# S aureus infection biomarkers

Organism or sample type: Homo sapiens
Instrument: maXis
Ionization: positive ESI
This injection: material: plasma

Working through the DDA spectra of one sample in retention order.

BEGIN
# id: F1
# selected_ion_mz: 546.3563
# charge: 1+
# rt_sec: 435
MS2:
<mz>86.0953</mz><i>3</i> = C5H12N+
<mz>104.1067</mz><i>35</i> = C5H14NO+
<mz>146.9828</mz><i>16</i> = C4H4O4P+
<mz>184.0729</mz><i>4</i>
<mz>341.3059</mz><i>24</i> = C21H41O3+
<mz>342.3046</mz><i>4</i>
<mz>408.2360</mz><i>3</i>
<mz>487.2825</mz><i>100</i>
<mz>488.2830</mz><i>26</i>
<mz>489.2899</mz><i>5</i>
<mz>506.3663</mz><i>3</i>
<mz>546.3583</mz><i>8</i>
END
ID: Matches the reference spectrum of LPC 18:0: C26H54NO7P, ion [M+Na]+. Belongs to lysophosphatidylcholine.

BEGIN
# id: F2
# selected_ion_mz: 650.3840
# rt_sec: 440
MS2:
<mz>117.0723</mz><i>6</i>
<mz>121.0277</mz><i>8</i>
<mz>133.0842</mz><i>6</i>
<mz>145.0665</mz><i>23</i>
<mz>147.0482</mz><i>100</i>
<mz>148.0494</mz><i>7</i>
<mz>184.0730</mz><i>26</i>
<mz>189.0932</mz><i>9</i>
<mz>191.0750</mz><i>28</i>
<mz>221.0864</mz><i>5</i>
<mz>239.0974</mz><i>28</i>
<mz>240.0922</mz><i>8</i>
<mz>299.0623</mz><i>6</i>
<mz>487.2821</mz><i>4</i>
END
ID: No confident match or formula.

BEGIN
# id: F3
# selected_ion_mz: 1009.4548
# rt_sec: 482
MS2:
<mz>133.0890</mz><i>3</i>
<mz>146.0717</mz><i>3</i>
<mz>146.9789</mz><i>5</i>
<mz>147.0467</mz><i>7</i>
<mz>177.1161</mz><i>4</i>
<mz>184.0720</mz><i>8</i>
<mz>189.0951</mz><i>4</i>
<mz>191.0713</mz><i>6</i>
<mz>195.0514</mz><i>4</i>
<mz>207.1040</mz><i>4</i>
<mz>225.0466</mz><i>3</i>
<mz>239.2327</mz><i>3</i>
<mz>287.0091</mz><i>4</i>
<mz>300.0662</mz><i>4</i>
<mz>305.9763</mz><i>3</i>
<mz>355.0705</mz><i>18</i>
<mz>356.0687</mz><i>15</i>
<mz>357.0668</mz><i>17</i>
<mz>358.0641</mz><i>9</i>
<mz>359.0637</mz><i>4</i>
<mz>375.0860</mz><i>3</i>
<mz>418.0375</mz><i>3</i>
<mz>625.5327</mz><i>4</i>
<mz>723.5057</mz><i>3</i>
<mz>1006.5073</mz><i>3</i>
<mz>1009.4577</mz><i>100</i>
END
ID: Unknown.

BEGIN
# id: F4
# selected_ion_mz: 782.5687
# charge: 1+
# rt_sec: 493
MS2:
<mz>146.9834</mz><i>30</i> = C4H4O4P+
<mz>184.0759</mz><i>100</i> = C12H10NO+
<mz>185.0794</mz><i>3</i>
<mz>575.5143</mz><i>3</i>
<mz>577.5299</mz><i>8</i>
<mz>597.4965</mz><i>9</i>
<mz>598.5006</mz><i>3</i>
<mz>599.5126</mz><i>13</i>
<mz>600.5143</mz><i>5</i>
<mz>721.4882</mz><i>6</i>
<mz>723.5033</mz><i>10</i>
<mz>724.5066</mz><i>5</i>
<mz>780.5609</mz><i>7</i>
<mz>782.5760</mz><i>14</i>
END
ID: The ion is C42H82NNaO8P+. Class: Glycerophospholipids.

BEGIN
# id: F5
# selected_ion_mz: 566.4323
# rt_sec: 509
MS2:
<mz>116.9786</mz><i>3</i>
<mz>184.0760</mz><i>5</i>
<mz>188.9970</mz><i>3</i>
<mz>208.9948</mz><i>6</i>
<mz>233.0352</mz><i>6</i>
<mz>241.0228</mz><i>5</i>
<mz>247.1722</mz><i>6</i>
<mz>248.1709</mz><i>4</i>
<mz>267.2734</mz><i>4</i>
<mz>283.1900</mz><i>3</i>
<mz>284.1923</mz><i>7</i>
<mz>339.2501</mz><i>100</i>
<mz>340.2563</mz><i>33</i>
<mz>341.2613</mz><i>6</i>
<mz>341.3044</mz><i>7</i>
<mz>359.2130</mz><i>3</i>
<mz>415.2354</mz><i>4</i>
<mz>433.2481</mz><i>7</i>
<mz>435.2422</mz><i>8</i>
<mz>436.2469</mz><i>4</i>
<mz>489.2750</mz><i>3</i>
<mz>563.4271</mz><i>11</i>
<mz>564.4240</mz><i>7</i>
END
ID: Unassigned.
